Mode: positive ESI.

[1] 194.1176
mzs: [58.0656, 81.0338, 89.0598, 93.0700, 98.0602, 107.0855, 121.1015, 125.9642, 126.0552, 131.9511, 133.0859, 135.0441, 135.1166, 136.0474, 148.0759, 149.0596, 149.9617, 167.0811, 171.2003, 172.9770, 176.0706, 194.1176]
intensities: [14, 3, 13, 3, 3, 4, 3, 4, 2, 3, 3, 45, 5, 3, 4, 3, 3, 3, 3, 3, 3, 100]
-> Fragments: 148.0759 C9H10NO+, 135.1166 C10H15+, 135.0441 C8H7O2+, 58.0656 C3H8N+. The ion is C11H16NO2+. Elutes at 3.1 min.
Structure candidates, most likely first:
  (3-carboxyphenyl)methyl-trimethylazanium, C[N+](C)(C)Cc1cccc(C(=O)O)c1 as [M]+ (22%)
  (4-carboxyphenyl)methyl-trimethylazanium, C[N+](C)(C)Cc1ccc(C(=O)O)cc1 as [M]+ (17%)
  1,3-Benzodioxolylbutanamine, CCC(N)Cc1ccc2c(c1)OCO2 as [M+H]+ (11%)
  C[N+](C)(C)CC(=O)c1ccc(O)cc1 as [M]+ (in silico) (3%)
  none of these (47%)

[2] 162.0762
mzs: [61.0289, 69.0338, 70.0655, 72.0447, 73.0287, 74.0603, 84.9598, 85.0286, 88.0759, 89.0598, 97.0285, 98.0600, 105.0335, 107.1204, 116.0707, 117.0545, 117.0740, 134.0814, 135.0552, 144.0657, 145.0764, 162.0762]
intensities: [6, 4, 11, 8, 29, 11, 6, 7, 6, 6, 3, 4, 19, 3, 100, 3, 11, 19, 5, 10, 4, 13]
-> Fragment formulas: 134.0814 C5H12NO3+, 116.0707 C5H10NO2+, 73.0287 C3H5O2+. Ion C6H12NO4+, likely [M+H]+ of C6H11NO4; structure open. Elutes at 3.6 min.

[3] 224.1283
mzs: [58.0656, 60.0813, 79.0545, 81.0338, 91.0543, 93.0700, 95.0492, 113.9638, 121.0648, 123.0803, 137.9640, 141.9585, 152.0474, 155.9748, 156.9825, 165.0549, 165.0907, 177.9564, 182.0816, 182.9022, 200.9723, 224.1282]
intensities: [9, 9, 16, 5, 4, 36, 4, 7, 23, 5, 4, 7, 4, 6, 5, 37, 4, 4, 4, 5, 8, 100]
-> Fragment formulas: 165.0549 C9H9O3+, 121.0648 C8H9O+, 93.0700 C7H9+. The ion is C12H18NO3+. Elutes at 2.7 min.

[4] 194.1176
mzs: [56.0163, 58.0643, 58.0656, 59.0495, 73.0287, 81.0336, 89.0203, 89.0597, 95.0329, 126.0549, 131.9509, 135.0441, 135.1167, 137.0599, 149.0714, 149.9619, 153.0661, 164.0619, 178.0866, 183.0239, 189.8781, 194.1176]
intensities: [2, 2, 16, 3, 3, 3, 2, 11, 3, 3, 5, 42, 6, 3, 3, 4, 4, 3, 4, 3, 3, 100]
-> Main product ions: 135.0441 C8H7O2+, 58.0656 C3H8N+. Ion C11H16NO2+, likely [M+H]+ of C11H15NO2; structure open. Elutes at 3.7 min.

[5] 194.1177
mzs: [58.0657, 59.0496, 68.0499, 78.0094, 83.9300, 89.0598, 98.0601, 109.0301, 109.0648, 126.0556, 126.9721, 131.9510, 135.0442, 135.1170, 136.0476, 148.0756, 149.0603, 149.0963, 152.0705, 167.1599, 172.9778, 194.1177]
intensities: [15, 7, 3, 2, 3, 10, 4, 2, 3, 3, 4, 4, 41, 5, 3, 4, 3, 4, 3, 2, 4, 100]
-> Fragments: 135.0442 C8H7O2+, 59.0496 C3H7O+, 58.0657 C3H8N+. The ion is C11H16NO2+. Elutes at 3.0 min.
Structure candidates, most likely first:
  (3-carboxyphenyl)methyl-trimethylazanium, C[N+](C)(C)Cc1cccc(C(=O)O)c1 as [M]+ (22%)
  (4-carboxyphenyl)methyl-trimethylazanium, C[N+](C)(C)Cc1ccc(C(=O)O)cc1 as [M]+ (17%)
  1,3-Benzodioxolylbutanamine, CCC(N)Cc1ccc2c(c1)OCO2 as [M+H]+ (11%)
  C[N+](C)(C)CC(=O)c1ccc(O)cc1 as [M]+ (in silico) (3%)
  none of these (47%)

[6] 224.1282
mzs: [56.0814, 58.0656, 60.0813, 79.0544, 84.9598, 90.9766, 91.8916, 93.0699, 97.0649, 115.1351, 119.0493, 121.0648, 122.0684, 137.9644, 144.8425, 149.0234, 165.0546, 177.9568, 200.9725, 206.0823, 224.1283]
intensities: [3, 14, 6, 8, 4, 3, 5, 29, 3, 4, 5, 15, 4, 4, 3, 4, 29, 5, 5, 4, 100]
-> Assigned ions: 165.0546 C9H9O3+, 121.0648 C8H9O+, 93.0699 C7H9+. The ion is C12H18NO3+. Elutes at 3.0 min.

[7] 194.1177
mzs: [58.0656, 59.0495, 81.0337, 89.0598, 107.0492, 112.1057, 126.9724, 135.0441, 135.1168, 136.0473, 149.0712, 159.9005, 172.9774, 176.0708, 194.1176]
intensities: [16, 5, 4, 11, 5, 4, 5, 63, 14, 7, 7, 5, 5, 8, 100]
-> Peaks explained: 135.1168 C10H15+, 135.0441 C8H7O2+, 107.0492 C7H7O+, 81.0337 C5H5O+, 59.0495 C3H7O+, 58.0656 C3H8N+. The ion is C11H16NO2+. Elutes at 2.8 min.
Structure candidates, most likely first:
  (3-carboxyphenyl)methyl-trimethylazanium, C[N+](C)(C)Cc1cccc(C(=O)O)c1 as [M]+ (22%)
  (4-carboxyphenyl)methyl-trimethylazanium, C[N+](C)(C)Cc1ccc(C(=O)O)cc1 as [M]+ (17%)
  1,3-Benzodioxolylbutanamine, CCC(N)Cc1ccc2c(c1)OCO2 as [M+H]+ (11%)
  C[N+](C)(C)CC(=O)c1ccc(O)cc1 as [M]+ (in silico) (3%)
  none of these (47%)

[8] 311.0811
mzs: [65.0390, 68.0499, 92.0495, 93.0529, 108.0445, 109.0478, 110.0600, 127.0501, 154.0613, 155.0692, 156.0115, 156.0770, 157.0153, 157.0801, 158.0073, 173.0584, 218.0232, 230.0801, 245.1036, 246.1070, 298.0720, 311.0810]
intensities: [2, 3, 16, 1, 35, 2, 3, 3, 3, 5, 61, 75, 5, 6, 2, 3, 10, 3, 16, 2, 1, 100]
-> Fragments: 156.0770 C6H10N3O2+, 156.0115 C6H6NO2S+, 108.0445 C6H6NO+, 92.0495 C6H6N+. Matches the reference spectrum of Sulfadimethoxine. Formula C12H14N4O4S, ion [M+H]+, structure COc1cc(NS(=O)(=O)c2ccc(N)cc2)nc(OC)n1. Ambiguous: Sulfadoxine (COc1ncnc(NS(=O)(=O)c2ccc(N)cc2)c1OC) fits too. Belongs to Benzene and substituted derivatives. Elutes at 3.4 min.

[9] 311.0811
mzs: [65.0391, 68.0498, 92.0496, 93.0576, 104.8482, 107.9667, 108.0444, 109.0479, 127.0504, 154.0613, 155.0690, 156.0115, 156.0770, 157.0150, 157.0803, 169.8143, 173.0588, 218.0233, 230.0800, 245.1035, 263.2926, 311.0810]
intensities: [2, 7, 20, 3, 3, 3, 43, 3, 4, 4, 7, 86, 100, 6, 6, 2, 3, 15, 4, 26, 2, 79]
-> [M+H]+, C12H14N4O4S, COc1cc(NS(=O)(=O)c2ccc(N)cc2)nc(OC)n1, Sulfadimethoxine [level 2] Ambiguous: Sulfadoxine (COc1ncnc(NS(=O)(=O)c2ccc(N)cc2)c1OC) fits too. (Benzenoids > Benzene and substituted derivatives). Elutes at 3.5 min.

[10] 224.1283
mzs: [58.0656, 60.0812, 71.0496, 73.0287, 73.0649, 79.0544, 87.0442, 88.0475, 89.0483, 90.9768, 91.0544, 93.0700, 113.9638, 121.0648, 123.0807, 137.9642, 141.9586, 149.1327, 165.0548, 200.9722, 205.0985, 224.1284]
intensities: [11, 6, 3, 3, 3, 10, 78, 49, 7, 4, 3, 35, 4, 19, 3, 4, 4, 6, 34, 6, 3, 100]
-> Peaks explained: 165.0548 C9H9O3+, 121.0648 C8H9O+, 93.0700 C7H9+, 87.0442 C4H7O2+, 79.0544 C6H7+, 58.0656 C3H8N+. The ion is C12H18NO3+. Elutes at 3.6 min.

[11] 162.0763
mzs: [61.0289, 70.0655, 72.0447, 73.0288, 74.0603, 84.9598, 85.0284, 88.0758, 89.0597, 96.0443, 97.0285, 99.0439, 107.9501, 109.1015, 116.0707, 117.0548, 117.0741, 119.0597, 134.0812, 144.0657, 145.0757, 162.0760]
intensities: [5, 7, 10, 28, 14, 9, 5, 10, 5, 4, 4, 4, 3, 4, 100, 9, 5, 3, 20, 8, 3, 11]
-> Fragment formulas: 134.0812 C5H12NO3+, 116.0707 C5H10NO2+, 73.0288 C3H5O2+. The ion is C6H12NO4+. Elutes at 3.3 min.

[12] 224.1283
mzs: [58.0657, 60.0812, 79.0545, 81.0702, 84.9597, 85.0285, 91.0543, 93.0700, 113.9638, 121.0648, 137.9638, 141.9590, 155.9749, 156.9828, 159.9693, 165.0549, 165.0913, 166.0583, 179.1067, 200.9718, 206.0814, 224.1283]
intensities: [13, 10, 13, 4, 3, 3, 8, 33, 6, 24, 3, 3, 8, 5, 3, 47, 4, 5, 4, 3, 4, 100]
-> Main product ions: 165.0549 C9H9O3+, 121.0648 C8H9O+, 93.0700 C7H9+. The ion is C12H18NO3+. Elutes at 3.4 min.

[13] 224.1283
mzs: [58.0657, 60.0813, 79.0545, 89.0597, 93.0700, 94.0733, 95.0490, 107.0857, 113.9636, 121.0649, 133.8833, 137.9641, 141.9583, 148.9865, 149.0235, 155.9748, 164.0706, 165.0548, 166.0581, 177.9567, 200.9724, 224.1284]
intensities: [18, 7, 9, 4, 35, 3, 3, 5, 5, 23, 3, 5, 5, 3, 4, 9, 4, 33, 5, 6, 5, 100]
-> Main product ions: 165.0548 C9H9O3+, 121.0649 C8H9O+, 93.0700 C7H9+, 79.0545 C6H7+, 60.0813 C3H10N+, 58.0657 C3H8N+. The ion is C12H18NO3+. Elutes at 2.9 min.

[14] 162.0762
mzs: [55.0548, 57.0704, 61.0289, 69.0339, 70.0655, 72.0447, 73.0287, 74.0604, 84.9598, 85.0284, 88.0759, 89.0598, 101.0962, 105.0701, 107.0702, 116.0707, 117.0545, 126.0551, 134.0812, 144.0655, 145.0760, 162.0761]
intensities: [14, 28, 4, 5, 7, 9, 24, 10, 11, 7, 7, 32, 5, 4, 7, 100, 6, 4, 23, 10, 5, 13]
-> Fragment formulas: 134.0812 C5H12NO3+, 116.0707 C5H10NO2+, 89.0598 C4H9O2+, 73.0287 C3H5O2+, 57.0704 C4H9+, 55.0548 C4H7+. The ion is C6H12NO4+. Elutes at 2.8 min.

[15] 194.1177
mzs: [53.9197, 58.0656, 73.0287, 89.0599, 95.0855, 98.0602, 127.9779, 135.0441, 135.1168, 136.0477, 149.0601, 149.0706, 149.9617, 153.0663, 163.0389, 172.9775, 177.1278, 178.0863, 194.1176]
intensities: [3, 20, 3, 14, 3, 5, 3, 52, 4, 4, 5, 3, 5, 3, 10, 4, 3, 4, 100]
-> Fragment formulas: 135.0441 C8H7O2+, 58.0656 C3H8N+. The ion is C11H16NO2+. Elutes at 3.5 min.
Structure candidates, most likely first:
  (3-carboxyphenyl)methyl-trimethylazanium, C[N+](C)(C)Cc1cccc(C(=O)O)c1 as [M]+ (22%)
  (4-carboxyphenyl)methyl-trimethylazanium, C[N+](C)(C)Cc1ccc(C(=O)O)cc1 as [M]+ (17%)
  1,3-Benzodioxolylbutanamine, CCC(N)Cc1ccc2c(c1)OCO2 as [M+H]+ (11%)
  C[N+](C)(C)CC(=O)c1ccc(O)cc1 as [M]+ (in silico) (3%)
  none of these (47%)

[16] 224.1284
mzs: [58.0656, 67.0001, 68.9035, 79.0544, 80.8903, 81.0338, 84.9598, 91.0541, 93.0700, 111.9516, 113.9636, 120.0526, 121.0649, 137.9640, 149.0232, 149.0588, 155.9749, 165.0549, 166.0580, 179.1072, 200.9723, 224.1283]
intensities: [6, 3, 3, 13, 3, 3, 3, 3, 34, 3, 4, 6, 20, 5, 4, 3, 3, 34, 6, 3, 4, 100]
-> Assigned ions: 165.0549 C9H9O3+, 121.0649 C8H9O+, 93.0700 C7H9+. The ion is C12H18NO3+. Elutes at 3.3 min.

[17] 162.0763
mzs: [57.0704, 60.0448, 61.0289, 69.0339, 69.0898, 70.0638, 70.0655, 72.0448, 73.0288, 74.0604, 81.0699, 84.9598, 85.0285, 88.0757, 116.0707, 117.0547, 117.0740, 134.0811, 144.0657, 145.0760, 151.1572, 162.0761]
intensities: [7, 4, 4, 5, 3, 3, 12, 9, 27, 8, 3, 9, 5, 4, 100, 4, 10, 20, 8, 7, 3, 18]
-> Assigned ions: 134.0811 C5H12NO3+, 116.0707 C5H10NO2+, 73.0288 C3H5O2+. The ion is C6H12NO4+. Elutes at 3.1 min.

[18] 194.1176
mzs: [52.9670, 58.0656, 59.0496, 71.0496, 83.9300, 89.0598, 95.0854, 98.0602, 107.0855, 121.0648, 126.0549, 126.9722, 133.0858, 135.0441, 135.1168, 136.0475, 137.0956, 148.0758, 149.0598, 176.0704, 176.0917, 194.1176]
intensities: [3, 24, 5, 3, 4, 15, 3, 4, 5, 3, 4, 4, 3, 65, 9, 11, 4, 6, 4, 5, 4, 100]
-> Assigned ions: 148.0758 C9H10NO+, 135.1168 C10H15+, 135.0441 C8H7O2+, 107.0855 C8H11+, 59.0496 C3H7O+, 58.0656 C3H8N+. The ion is C11H16NO2+. Elutes at 3.3 min.
Structure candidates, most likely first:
  (3-carboxyphenyl)methyl-trimethylazanium, C[N+](C)(C)Cc1cccc(C(=O)O)c1 as [M]+ (22%)
  (4-carboxyphenyl)methyl-trimethylazanium, C[N+](C)(C)Cc1ccc(C(=O)O)cc1 as [M]+ (17%)
  1,3-Benzodioxolylbutanamine, CCC(N)Cc1ccc2c(c1)OCO2 as [M+H]+ (11%)
  C[N+](C)(C)CC(=O)c1ccc(O)cc1 as [M]+ (in silico) (3%)
  none of these (47%)

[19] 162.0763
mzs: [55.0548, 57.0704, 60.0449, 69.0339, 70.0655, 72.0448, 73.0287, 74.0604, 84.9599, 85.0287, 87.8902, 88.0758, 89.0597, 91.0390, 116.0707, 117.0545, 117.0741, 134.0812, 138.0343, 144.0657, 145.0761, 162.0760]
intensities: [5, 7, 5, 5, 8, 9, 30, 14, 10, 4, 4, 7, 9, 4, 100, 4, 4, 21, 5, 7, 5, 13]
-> Assigned ions: 134.0812 C5H12NO3+, 116.0707 C5H10NO2+, 89.0597 C4H9O2+, 74.0604 C3H8NO+, 73.0287 C3H5O2+, 72.0448 C3H6NO+. The ion is C6H12NO4+. Elutes at 2.9 min.

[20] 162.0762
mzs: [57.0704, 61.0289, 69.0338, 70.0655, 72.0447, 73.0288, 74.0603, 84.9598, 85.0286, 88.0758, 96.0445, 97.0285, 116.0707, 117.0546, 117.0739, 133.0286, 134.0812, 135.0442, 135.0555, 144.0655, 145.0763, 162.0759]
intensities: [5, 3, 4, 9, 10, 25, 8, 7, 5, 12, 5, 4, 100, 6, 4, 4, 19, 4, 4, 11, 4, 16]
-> The ion is C6H12NO4+. Elutes at 3.5 min.

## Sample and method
Mass spectrometer: Q Exactive
Run type: blank
Method: solvent blank
